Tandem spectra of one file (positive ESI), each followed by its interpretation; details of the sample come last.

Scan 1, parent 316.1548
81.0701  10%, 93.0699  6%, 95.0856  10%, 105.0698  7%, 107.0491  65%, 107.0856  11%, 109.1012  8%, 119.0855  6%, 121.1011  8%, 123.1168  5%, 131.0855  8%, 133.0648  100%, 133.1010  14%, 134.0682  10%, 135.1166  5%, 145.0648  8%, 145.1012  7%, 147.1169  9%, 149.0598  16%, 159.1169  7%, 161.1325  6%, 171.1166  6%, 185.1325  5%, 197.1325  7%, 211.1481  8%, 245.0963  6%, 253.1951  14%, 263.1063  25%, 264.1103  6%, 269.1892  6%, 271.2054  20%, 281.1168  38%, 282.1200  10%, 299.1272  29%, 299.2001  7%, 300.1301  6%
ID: C18H18O4, [M+NH4]+: Enterolactone or an isomer (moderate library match). O=C1OCC(Cc2cccc(O)c2)C1Cc1cccc(O)c1. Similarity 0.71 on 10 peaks. RT 219 s.
Peaks:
  105.0698 = C8H9+
  107.0491 = C7H7O+
  133.0648 = C9H9O+
  145.0648 = C10H9O+
  149.0598 = C9H9O2+
  245.0963 = C18H13O+ (loss of H9NO3)
  263.1063 = C18H15O2+ (loss of 2 H2O + NH3)
  281.1168 = C18H17O3+ (loss of H2O + NH3)
  299.1272 = C18H19O4+ (loss of NH3)

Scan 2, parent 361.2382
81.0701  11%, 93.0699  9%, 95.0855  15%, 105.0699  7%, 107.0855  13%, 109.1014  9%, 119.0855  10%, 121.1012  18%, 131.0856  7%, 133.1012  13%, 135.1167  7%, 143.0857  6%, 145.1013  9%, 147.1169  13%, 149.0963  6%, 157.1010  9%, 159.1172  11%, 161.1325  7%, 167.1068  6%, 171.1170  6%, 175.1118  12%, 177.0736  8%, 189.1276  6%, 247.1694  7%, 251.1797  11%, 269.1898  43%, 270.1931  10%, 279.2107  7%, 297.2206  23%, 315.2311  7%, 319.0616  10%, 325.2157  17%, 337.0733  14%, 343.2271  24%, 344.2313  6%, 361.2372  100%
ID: Composition C22H33O4+; not identified further. RT 220 s.
Peaks:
  81.0701 = C6H9+
  93.0699 = C7H9+
  95.0855 = C7H11+
  105.0699 = C8H9+
  107.0855 = C8H11+
  109.1014 = C8H13+
  119.0855 = C9H11+
  131.0856 = C10H11+
  133.1012 = C10H13+
  135.1167 = C10H15+
  143.0857 = C11H11+
  145.1013 = C11H13+
  147.1169 = C11H15+
  149.0963 = C10H13O+
  157.1010 = C12H13+
  159.1172 = C12H15+
  161.1325 = C12H17+
  167.1068 = C10H15O2+
  171.1170 = C13H15+
  175.1118 = C12H15O+
  189.1276 = C13H17O+
  247.1694 = C16H23O2+
  251.1797 = C19H23+
  269.1898 = C19H25O+ (loss of C3H8O3)
  279.2107 = C21H27+ (loss of CH6O4)
  297.2206 = C21H29O+ (loss of CH2O2 + H2O)
  315.2311 = C21H31O2+ (loss of CH2O2)
  325.2157 = C22H29O2+ (loss of 2 H2O)
  343.2271 = C22H31O3+ (loss of H2O)
  361.2372 = precursor

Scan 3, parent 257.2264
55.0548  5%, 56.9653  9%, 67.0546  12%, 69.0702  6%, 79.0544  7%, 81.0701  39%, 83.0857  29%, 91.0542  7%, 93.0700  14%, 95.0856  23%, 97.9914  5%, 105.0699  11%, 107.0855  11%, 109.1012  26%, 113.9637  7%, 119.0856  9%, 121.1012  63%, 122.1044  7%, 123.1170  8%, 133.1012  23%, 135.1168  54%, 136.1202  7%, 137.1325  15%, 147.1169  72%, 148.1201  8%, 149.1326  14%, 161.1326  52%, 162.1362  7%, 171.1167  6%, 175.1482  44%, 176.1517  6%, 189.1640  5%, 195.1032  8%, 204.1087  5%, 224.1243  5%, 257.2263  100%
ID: Composition C19H29+; not identified further. RT 220 s.
Structure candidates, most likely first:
  Androstane-3,17-diol, CC12CCC3C(CCC4CC(O)CCC43C)C1CCC2O as [M+H-2H2O]+ 15%
  CC12CCCC1C1CC=C3CC(O)CCC3(C)C1CC2 as [M+H-H2O]+ 9%
  CC12CCCC=C1CCC1C2CCC2(C)C(O)CCC12 as [M+H-H2O]+ 9%
  none of these 67%
Peaks:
  55.0548 = C4H7+
  67.0546 = C5H7+
  69.0702 = C5H9+
  79.0544 = C6H7+
  81.0701 = C6H9+
  83.0857 = C6H11+
  91.0542 = C7H7+
  93.0700 = C7H9+
  95.0856 = C7H11+
  105.0699 = C8H9+
  107.0855 = C8H11+
  109.1012 = C8H13+
  119.0856 = C9H11+
  123.1170 = C9H15+
  133.1012 = C10H13+
  135.1168 = C10H15+
  137.1325 = C10H17+
  147.1169 = C11H15+
  149.1326 = C11H17+
  161.1326 = C12H17+ (loss of C7H12)
  171.1167 = C13H15+ (loss of C6H14)
  175.1482 = C13H19+ (loss of C6H10)
  189.1640 = C14H21+ (loss of C5H8)
  257.2263 = precursor

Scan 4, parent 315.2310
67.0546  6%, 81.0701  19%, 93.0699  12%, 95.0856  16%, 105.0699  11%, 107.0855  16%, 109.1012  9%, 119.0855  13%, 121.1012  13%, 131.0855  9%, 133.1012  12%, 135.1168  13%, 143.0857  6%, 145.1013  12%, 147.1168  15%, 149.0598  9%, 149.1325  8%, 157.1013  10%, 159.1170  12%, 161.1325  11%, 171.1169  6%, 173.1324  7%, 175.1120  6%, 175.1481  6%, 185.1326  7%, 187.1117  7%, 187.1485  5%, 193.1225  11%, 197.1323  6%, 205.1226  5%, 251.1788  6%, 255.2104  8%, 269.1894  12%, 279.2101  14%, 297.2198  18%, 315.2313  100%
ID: Composition C21H31O2+; not identified further. RT 223 s.
Peaks:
  67.0546 = C5H7+
  81.0701 = C6H9+
  93.0699 = C7H9+
  95.0856 = C7H11+
  105.0699 = C8H9+
  107.0855 = C8H11+
  109.1012 = C8H13+
  119.0855 = C9H11+
  131.0855 = C10H11+
  133.1012 = C10H13+
  135.1168 = C10H15+
  143.0857 = C11H11+
  145.1013 = C11H13+
  147.1168 = C11H15+
  149.0598 = C9H9O2+
  149.1325 = C11H17+
  157.1013 = C12H13+
  159.1170 = C12H15+
  161.1325 = C12H17+
  171.1169 = C13H15+
  173.1324 = C13H17+
  175.1120 = C12H15O+
  175.1481 = C13H19+
  185.1326 = C14H17+
  187.1117 = C13H15O+
  187.1485 = C14H19+
  193.1225 = C12H17O2+
  197.1323 = C15H17+
  205.1226 = C13H17O2+
  251.1788 = C19H23+ (loss of C2H8O2)
  255.2104 = C19H27+ (loss of C2H4O2)
  269.1894 = C19H25O+ (loss of C2H6O)
  279.2101 = C21H27+ (loss of 2 H2O)
  297.2198 = C21H29O+ (loss of H2O)
  315.2313 = precursor

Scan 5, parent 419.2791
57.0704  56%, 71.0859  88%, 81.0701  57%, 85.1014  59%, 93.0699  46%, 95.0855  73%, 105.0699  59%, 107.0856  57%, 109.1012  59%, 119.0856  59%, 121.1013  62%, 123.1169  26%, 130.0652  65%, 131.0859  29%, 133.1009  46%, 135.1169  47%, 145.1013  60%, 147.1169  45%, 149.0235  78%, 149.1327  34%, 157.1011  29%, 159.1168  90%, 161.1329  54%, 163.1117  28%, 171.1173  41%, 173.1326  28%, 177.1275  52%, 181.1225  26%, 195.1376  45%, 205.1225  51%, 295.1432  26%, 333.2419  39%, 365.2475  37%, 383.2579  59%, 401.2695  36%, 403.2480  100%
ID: Composition C25H39O5+; not identified further. RT 224 s.
Peaks:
  57.0704 = C4H9+
  71.0859 = C5H11+
  81.0701 = C6H9+
  85.1014 = C6H13+
  93.0699 = C7H9+
  95.0855 = C7H11+
  105.0699 = C8H9+
  107.0856 = C8H11+
  109.1012 = C8H13+
  119.0856 = C9H11+
  123.1169 = C9H15+
  131.0859 = C10H11+
  133.1009 = C10H13+
  135.1169 = C10H15+
  145.1013 = C11H13+
  147.1169 = C11H15+
  149.0235 = C8H5O3+
  149.1327 = C11H17+
  157.1011 = C12H13+
  159.1168 = C12H15+
  161.1329 = C12H17+
  163.1117 = C11H15O+
  171.1173 = C13H15+
  173.1326 = C13H17+
  177.1275 = C12H17O+
  181.1225 = C11H17O2+
  195.1376 = C12H19O2+
  205.1225 = C13H17O2+
  333.2419 = C21H33O3+ (loss of C4H6O2)
  365.2475 = C25H33O2+ (loss of 3 H2O)
  383.2579 = C25H35O3+ (loss of 2 H2O)
  401.2695 = C25H37O4+ (loss of H2O)
  403.2480 = C24H35O5+ (loss of CH4)

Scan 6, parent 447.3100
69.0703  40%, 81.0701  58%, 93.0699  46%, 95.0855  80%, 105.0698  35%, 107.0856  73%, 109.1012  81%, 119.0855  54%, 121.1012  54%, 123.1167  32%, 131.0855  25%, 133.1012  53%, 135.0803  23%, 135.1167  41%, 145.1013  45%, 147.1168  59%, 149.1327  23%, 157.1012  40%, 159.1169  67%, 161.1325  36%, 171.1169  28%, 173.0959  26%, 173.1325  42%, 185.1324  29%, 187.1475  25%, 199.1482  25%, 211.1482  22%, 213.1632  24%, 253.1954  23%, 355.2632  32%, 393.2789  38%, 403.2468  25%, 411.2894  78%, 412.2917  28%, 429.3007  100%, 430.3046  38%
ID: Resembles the [M+H-H2O]+ spectrum of cholic acid (CC(CCC(=O)O)C1CCC2C3C(O)CC4CC(O)CCC4(C)C3CC(O)C12C, m/z 391.2843); the precursor differs by +C3H4O. Ion formula C27H43O5+. The link is tentative. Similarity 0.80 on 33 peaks. RT 224 s.
Peaks:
  69.0703 = C5H9+
  81.0701 = C6H9+
  93.0699 = C7H9+
  95.0855 = C7H11+
  105.0698 = C8H9+
  107.0856 = C8H11+
  109.1012 = C8H13+
  119.0855 = C9H11+
  131.0855 = C10H11+
  133.1012 = C10H13+
  135.0803 = C9H11O+
  135.1167 = C10H15+
  145.1013 = C11H13+
  147.1168 = C11H15+
  149.1327 = C11H17+
  157.1012 = C12H13+
  159.1169 = C12H15+
  161.1325 = C12H17+
  171.1169 = C13H15+
  173.0959 = C12H13O+
  173.1325 = C13H17+
  185.1324 = C14H17+
  187.1475 = C14H19+
  199.1482 = C15H19+
  213.1632 = C16H21+
  355.2632 = C24H35O2+ (loss of C3H8O3)
  393.2789 = C27H37O2+ (loss of 3 H2O)
  411.2894 = C27H39O3+ (loss of 2 H2O)
  429.3007 = C27H41O4+ (loss of H2O)

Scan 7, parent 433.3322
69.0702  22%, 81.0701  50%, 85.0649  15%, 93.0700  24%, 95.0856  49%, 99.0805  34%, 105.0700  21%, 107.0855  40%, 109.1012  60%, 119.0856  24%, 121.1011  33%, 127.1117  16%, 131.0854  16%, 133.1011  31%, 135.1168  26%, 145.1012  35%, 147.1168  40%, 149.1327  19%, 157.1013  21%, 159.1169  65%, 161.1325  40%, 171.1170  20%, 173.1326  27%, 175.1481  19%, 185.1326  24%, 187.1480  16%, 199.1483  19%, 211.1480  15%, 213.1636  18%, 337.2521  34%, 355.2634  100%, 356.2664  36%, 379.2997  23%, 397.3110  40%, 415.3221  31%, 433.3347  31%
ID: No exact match. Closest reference: Muricholic acid, CC(CCC(=O)O)C1CCC2C3C(O)C(O)C4CC(O)CCC4(C)C3CCC12C ([M+H-H2O]+ 391.2843), shifted by +42.0470 (+C3H6). That gives C27H45O4+. The scaffold is a hypothesis. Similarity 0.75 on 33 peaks. RT 228 s.
Peaks:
  95.0856 = C7H11+
  105.0700 = C8H9+
  107.0855 = C8H11+
  109.1012 = C8H13+
  119.0856 = C9H11+
  131.0854 = C10H11+
  133.1011 = C10H13+
  135.1168 = C10H15+
  145.1012 = C11H13+
  147.1168 = C11H15+
  149.1327 = C11H17+
  157.1013 = C12H13+
  159.1169 = C12H15+
  161.1325 = C12H17+
  171.1170 = C13H15+
  173.1326 = C13H17+
  175.1481 = C13H19+
  185.1326 = C14H17+
  187.1480 = C14H19+
  199.1483 = C15H19+
  211.1480 = C16H19+
  213.1636 = C16H21+
  337.2521 = C24H33O+ (loss of C3H12O3)
  355.2634 = C24H35O2+ (loss of C3H10O2)
  379.2997 = C27H39O+ (loss of 3 H2O)
  397.3110 = C27H41O2+ (loss of 2 H2O)
  415.3221 = C27H43O3+ (loss of H2O)
  433.3347 = precursor

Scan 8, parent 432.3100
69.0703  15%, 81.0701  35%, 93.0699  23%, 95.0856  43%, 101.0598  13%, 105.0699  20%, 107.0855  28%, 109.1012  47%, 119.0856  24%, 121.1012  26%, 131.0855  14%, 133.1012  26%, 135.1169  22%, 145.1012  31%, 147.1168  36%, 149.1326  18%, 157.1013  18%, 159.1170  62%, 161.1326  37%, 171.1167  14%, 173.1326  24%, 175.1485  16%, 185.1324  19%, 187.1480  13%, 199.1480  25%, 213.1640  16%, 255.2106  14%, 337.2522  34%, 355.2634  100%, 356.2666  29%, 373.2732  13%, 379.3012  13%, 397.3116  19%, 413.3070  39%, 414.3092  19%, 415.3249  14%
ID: Composition C26H42NO4+; not identified further. RT 230 s.
Peaks:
  69.0703 = C5H9+
  81.0701 = C6H9+
  93.0699 = C7H9+
  95.0856 = C7H11+
  101.0598 = C5H9O2+
  105.0699 = C8H9+
  107.0855 = C8H11+
  109.1012 = C8H13+
  119.0856 = C9H11+
  131.0855 = C10H11+
  133.1012 = C10H13+
  135.1169 = C10H15+
  145.1012 = C11H13+
  147.1168 = C11H15+
  149.1326 = C11H17+
  157.1013 = C12H13+
  159.1170 = C12H15+
  161.1326 = C12H17+
  171.1167 = C13H15+
  173.1326 = C13H17+
  175.1485 = C13H19+
  185.1324 = C14H17+
  187.1480 = C14H19+
  199.1480 = C15H19+
  213.1640 = C16H21+
  255.2106 = C19H27+
  337.2522 = C24H33O+ (loss of C2H9NO3)
  355.2634 = C24H35O2+ (loss of C2H7NO2)
  373.2732 = C24H37O3+ (loss of C2H5NO)

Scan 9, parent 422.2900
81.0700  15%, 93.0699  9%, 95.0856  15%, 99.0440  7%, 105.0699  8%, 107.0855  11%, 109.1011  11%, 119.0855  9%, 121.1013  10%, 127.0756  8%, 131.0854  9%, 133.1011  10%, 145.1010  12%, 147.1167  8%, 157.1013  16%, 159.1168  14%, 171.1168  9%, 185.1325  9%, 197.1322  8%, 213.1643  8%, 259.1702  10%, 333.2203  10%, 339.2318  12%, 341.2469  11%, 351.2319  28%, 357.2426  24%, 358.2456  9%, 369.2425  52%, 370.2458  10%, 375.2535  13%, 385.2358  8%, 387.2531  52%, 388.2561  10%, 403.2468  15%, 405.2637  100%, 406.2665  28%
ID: Ion C24H40NO5+, likely [M+NH4]+ of C24H36O5; structure open. Likely class: Steroids and steroid derivatives. RT 231 s.
Peaks:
  81.0700 = C6H9+
  93.0699 = C7H9+
  95.0856 = C7H11+
  99.0440 = C5H7O2+
  105.0699 = C8H9+
  107.0855 = C8H11+
  109.1011 = C8H13+
  119.0855 = C9H11+
  127.0756 = C7H11O2+
  131.0854 = C10H11+
  133.1011 = C10H13+
  145.1010 = C11H13+
  147.1167 = C11H15+
  157.1013 = C12H13+
  159.1168 = C12H15+
  171.1168 = C13H15+
  185.1325 = C14H17+
  197.1322 = C15H17+
  213.1643 = C16H21+
  259.1702 = C17H23O2+
  333.2203 = C24H29O+ (loss of H11NO4)
  339.2318 = C23H31O2+ (loss of CH9NO3)
  341.2469 = C23H33O2+ (loss of CH7NO3)
  351.2319 = C24H31O2+ (loss of H9NO3)
  357.2426 = C23H33O3+ (loss of CH7NO2)
  369.2425 = C24H33O3+ (loss of 2 H2O + NH3)
  375.2535 = C23H35O4+ (loss of CH5NO)
  387.2531 = C24H35O4+ (loss of H2O + NH3)
  405.2637 = C24H37O5+ (loss of NH3)

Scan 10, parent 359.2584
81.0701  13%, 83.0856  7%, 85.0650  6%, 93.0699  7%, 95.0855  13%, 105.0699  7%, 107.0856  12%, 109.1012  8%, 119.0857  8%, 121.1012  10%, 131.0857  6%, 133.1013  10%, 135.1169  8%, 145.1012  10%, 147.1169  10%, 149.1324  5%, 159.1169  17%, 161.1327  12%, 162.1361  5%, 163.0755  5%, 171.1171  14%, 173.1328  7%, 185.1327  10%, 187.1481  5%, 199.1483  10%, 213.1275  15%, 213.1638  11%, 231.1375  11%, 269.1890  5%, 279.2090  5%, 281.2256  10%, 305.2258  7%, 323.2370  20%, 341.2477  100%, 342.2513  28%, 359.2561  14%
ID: Composition C23H35O3+; not identified further. RT 237 s.
Peaks:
  81.0701 = C6H9+
  83.0856 = C6H11+
  85.0650 = C5H9O+
  93.0699 = C7H9+
  95.0855 = C7H11+
  105.0699 = C8H9+
  107.0856 = C8H11+
  109.1012 = C8H13+
  119.0857 = C9H11+
  131.0857 = C10H11+
  133.1013 = C10H13+
  135.1169 = C10H15+
  145.1012 = C11H13+
  147.1169 = C11H15+
  149.1324 = C11H17+
  159.1169 = C12H15+
  161.1327 = C12H17+
  163.0755 = C10H11O2+
  171.1171 = C13H15+
  173.1328 = C13H17+
  185.1327 = C14H17+
  187.1481 = C14H19+
  199.1483 = C15H19+
  213.1275 = C15H17O+
  213.1638 = C16H21+
  231.1375 = C15H19O2+
  269.1890 = C19H25O+ (loss of C4H10O2)
  279.2090 = C21H27+ (loss of C2H8O3)
  281.2256 = C21H29+ (loss of C2H6O3)
  305.2258 = C23H29+ (loss of 3 H2O)
  323.2370 = C23H31O+ (loss of 2 H2O)
  341.2477 = C23H33O2+ (loss of H2O)
  359.2561 = precursor

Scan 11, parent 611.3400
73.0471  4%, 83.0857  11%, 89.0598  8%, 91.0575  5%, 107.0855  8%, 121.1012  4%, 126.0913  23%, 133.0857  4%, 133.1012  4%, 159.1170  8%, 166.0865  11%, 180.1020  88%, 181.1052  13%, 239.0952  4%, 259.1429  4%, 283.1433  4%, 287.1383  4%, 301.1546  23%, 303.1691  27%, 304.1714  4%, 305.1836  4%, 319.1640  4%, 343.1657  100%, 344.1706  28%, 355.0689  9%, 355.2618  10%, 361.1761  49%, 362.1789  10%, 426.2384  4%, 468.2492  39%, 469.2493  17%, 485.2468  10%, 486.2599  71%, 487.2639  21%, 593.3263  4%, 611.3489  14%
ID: Ion C33H47N4O7+, likely [M+H]+ of C33H46N4O7; structure open. RT 242 s.
Peaks:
  83.0857 = C6H11+
  107.0855 = C8H11+
  126.0913 = C7H12NO+
  159.1170 = C12H15+
  166.0865 = C9H12NO2+
  180.1020 = C10H14NO2+
  287.1383 = C16H19N2O3+
  301.1546 = C17H21N2O3+
  303.1691 = C17H23N2O3+
  343.1657 = C19H23N2O4+
  361.1761 = C19H25N2O5+
  468.2492 = C26H34N3O5+
  469.2493 = C30H33N2O3+
  485.2468 = C30H33N2O4+
  486.2599 = C26H36N3O6+
  611.3489 = precursor

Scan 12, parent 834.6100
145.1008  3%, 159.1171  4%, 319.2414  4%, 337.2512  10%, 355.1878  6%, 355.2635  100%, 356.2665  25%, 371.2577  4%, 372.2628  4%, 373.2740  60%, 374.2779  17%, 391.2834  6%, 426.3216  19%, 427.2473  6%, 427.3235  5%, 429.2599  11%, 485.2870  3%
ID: Composition C48H84NO10+; not identified further. Likely class: Steroids and steroid derivatives. RT 245 s.
Peaks:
  159.1171 = C12H15+
  319.2414 = C24H31+
  337.2512 = C24H33O+
  355.2635 = C24H35O2+
  373.2740 = C24H37O3+
  391.2834 = C24H39O4+
  426.3216 = C24H44NO5+
  427.2473 = C26H35O5+
  429.2599 = C33H33+

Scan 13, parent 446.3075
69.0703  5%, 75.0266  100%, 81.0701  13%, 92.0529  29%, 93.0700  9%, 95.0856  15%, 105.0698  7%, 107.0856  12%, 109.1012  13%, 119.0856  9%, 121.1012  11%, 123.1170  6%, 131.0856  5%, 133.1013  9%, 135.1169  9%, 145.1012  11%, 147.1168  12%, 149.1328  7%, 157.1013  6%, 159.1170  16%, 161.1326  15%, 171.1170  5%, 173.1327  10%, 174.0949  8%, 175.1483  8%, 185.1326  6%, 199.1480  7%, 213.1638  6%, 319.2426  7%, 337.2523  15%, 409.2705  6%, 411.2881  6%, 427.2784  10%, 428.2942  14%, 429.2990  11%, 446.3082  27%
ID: Ion formula probably C27H44NO2S+. RT 247 s.
Structure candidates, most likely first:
  CSCCNC(=O)CCC(C)C1CCC2C3C(O)C(O)C4CC(O)CCC4(C)C3CCC12C as [M+H-2H2O]+ 17%
  CSCCNC(=O)CCC(C)C1CCC2C3C(O)CC4CC(=O)CCC4(C)C3CCC12C as [M+H-H2O]+ (in silico) 6%
  none of these 77%
Peaks:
  69.0703 = C5H9+
  75.0266 = C3H7S+
  81.0701 = C6H9+
  92.0529 = C3H10NS+
  93.0700 = C7H9+
  95.0856 = C7H11+
  105.0698 = C8H9+
  107.0856 = C8H11+
  109.1012 = C8H13+
  119.0856 = C9H11+
  123.1170 = C9H15+
  131.0856 = C10H11+
  133.1013 = C10H13+
  135.1169 = C10H15+
  145.1012 = C11H13+
  147.1168 = C11H15+
  149.1328 = C11H17+
  157.1013 = C12H13+
  159.1170 = C12H15+
  161.1326 = C12H17+
  171.1170 = C13H15+
  173.1327 = C13H17+
  174.0949 = C8H16NOS+
  175.1483 = C13H19+
  185.1326 = C14H17+
  199.1480 = C15H19+
  213.1638 = C16H21+
  319.2426 = C24H31+
  337.2523 = C24H33O+
  446.3082 = precursor

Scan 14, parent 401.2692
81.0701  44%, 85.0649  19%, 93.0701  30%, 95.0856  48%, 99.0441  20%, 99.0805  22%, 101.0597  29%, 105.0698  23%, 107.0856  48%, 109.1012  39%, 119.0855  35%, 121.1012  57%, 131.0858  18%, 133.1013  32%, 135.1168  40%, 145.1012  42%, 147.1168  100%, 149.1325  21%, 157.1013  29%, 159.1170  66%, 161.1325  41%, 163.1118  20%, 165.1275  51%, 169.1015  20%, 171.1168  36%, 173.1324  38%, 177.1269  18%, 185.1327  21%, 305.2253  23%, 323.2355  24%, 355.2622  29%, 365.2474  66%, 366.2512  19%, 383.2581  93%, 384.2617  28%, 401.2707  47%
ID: Level 3: related to the [M+H-2H2O]+ ion of Muricholic acid, CC(CCC(=O)O)C1CCC2C3C(O)C(O)C4CC(O)CCC4(C)C3CCC12C, with +CO (+27.9949 Da). That gives C25H37O4+. The link is tentative. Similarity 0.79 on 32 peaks. RT 248 s.
Peaks:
  81.0701 = C6H9+
  93.0701 = C7H9+
  95.0856 = C7H11+
  99.0441 = C5H7O2+
  101.0597 = C5H9O2+
  105.0698 = C8H9+
  107.0856 = C8H11+
  109.1012 = C8H13+
  119.0855 = C9H11+
  131.0858 = C10H11+
  133.1013 = C10H13+
  135.1168 = C10H15+
  145.1012 = C11H13+
  147.1168 = C11H15+
  149.1325 = C11H17+
  157.1013 = C12H13+
  159.1170 = C12H15+
  161.1325 = C12H17+
  163.1118 = C11H15O+
  173.1324 = C13H17+
  177.1269 = C12H17O+
  185.1327 = C14H17+
  355.2622 = C24H35O2+ (loss of CH2O2)
  365.2474 = C25H33O2+ (loss of 2 H2O)
  383.2581 = C25H35O3+ (loss of H2O)
  401.2707 = precursor

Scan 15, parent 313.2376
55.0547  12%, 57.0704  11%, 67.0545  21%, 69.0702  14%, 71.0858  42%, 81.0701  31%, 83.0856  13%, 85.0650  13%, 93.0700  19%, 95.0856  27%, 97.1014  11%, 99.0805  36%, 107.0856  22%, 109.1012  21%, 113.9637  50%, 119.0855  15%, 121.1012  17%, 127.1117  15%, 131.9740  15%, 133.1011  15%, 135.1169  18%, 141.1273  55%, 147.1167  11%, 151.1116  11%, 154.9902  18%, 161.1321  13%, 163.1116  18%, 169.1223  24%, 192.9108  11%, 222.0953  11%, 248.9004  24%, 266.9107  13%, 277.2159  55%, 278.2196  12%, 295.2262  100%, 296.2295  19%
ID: Composition C18H33O4+; not identified further. RT 251 s.
Peaks:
  55.0547 = C4H7+
  57.0704 = C4H9+
  67.0545 = C5H7+
  69.0702 = C5H9+
  71.0858 = C5H11+
  81.0701 = C6H9+
  83.0856 = C6H11+
  85.0650 = C5H9O+
  93.0700 = C7H9+
  95.0856 = C7H11+
  97.1014 = C7H13+
  99.0805 = C6H11O+
  107.0856 = C8H11+
  109.1012 = C8H13+
  119.0855 = C9H11+
  127.1117 = C8H15O+
  133.1011 = C10H13+
  135.1169 = C10H15+
  141.1273 = C9H17O+
  147.1167 = C11H15+
  151.1116 = C10H15O+
  161.1321 = C12H17+
  163.1116 = C11H15O+
  169.1223 = C10H17O2+
  277.2159 = C18H29O2+ (loss of 2 H2O)
  295.2262 = C18H31O3+ (loss of H2O)

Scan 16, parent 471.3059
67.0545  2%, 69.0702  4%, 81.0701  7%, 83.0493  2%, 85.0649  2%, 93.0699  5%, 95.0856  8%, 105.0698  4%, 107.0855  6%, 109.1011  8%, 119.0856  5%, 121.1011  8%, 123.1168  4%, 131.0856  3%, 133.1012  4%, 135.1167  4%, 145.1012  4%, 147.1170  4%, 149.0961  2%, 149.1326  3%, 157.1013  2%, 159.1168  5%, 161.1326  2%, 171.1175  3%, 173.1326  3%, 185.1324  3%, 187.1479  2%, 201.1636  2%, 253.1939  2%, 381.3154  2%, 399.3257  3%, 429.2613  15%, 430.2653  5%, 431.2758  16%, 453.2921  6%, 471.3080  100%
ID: Ion C27H44NaO5+, likely [M+Na]+ of C27H44O5; structure open. RT 256 s.
Peaks:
  67.0545 = C5H7+
  69.0702 = C5H9+
  81.0701 = C6H9+
  83.0493 = C5H7O+
  85.0649 = C5H9O+
  93.0699 = C7H9+
  95.0856 = C7H11+
  105.0698 = C8H9+
  107.0855 = C8H11+
  109.1011 = C8H13+
  119.0856 = C9H11+
  123.1168 = C9H15+
  131.0856 = C10H11+
  133.1012 = C10H13+
  135.1167 = C10H15+
  145.1012 = C11H13+
  147.1170 = C11H15+
  149.0961 = C10H13O+
  149.1326 = C11H17+
  157.1013 = C12H13+
  159.1168 = C12H15+
  161.1326 = C12H17+
  171.1175 = C13H15+
  173.1326 = C13H17+
  185.1324 = C14H17+
  187.1479 = C14H19+
  201.1636 = C15H21+
  429.2613 = C24H38NaO5+ (loss of C3H6)
  431.2758 = C24H40NaO5+ (loss of C3H4)
  471.3080 = precursor

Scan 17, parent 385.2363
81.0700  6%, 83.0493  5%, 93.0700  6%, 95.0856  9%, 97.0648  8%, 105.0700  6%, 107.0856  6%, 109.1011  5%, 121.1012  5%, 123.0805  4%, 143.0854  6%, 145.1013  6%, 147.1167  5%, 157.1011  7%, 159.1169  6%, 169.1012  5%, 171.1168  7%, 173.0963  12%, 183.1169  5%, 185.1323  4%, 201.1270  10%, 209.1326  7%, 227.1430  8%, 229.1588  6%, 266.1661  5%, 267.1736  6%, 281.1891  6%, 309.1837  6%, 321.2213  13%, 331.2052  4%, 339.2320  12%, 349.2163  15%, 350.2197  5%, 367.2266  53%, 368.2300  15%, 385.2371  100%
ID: Ion formula probably C24H33O4+. RT 256 s.
Peaks:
  81.0700 = C6H9+
  83.0493 = C5H7O+
  93.0700 = C7H9+
  95.0856 = C7H11+
  97.0648 = C6H9O+
  105.0700 = C8H9+
  107.0856 = C8H11+
  109.1011 = C8H13+
  123.0805 = C8H11O+
  143.0854 = C11H11+
  145.1013 = C11H13+
  147.1167 = C11H15+
  157.1011 = C12H13+
  159.1169 = C12H15+
  169.1012 = C13H13+
  171.1168 = C13H15+
  173.0963 = C12H13O+
  183.1169 = C14H15+
  185.1323 = C14H17+
  201.1270 = C14H17O+
  209.1326 = C16H17+
  227.1430 = C16H19O+
  229.1588 = C16H21O+
  267.1736 = C19H23O+
  281.1891 = C20H25O+
  309.1837 = C21H25O2+ (loss of C3H8O2)
  321.2213 = C23H29O+ (loss of CH2O2 + H2O)
  331.2052 = C24H27O+ (loss of 3 H2O)
  339.2320 = C23H31O2+ (loss of CH2O2)
  349.2163 = C24H29O2+ (loss of 2 H2O)
  367.2266 = C24H31O3+ (loss of H2O)
  385.2371 = precursor

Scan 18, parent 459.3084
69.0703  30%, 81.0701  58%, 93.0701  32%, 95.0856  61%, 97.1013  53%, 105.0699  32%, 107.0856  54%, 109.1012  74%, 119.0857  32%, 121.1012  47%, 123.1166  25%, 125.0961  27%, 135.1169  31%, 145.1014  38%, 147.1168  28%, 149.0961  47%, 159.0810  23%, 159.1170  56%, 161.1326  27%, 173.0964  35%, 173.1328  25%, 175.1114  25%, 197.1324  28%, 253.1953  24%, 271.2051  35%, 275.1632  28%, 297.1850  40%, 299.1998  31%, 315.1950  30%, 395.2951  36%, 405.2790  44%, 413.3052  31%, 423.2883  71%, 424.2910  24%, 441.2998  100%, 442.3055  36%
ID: Composition C28H43O5+; not identified further. RT 260 s.
Peaks:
  69.0703 = C5H9+
  81.0701 = C6H9+
  93.0701 = C7H9+
  95.0856 = C7H11+
  97.1013 = C7H13+
  105.0699 = C8H9+
  107.0856 = C8H11+
  109.1012 = C8H13+
  119.0857 = C9H11+
  123.1166 = C9H15+
  125.0961 = C8H13O+
  135.1169 = C10H15+
  145.1014 = C11H13+
  147.1168 = C11H15+
  149.0961 = C10H13O+
  159.0810 = C11H11O+
  159.1170 = C12H15+
  161.1326 = C12H17+
  173.0964 = C12H13O+
  173.1328 = C13H17+
  175.1114 = C12H15O+
  197.1324 = C15H17+
  253.1953 = C19H25+
  271.2051 = C19H27O+
  275.1632 = C17H23O3+
  297.1850 = C20H25O2+
  299.1998 = C20H27O2+
  315.1950 = C20H27O3+
  395.2951 = C27H39O2+ (loss of CH2O2 + H2O)
  405.2790 = C28H37O2+ (loss of 3 H2O)
  413.3052 = C27H41O3+ (loss of CH2O2)
  423.2883 = C28H39O3+ (loss of 2 H2O)
  441.2998 = C28H41O4+ (loss of H2O)

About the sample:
Organism or sample type: Rattus norvegicus
MS platform: Q Exactive
Preparation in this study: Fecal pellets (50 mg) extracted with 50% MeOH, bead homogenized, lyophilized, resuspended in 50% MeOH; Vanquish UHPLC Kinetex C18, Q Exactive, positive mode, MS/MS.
Material: feces
Data set: ONR RatStudy
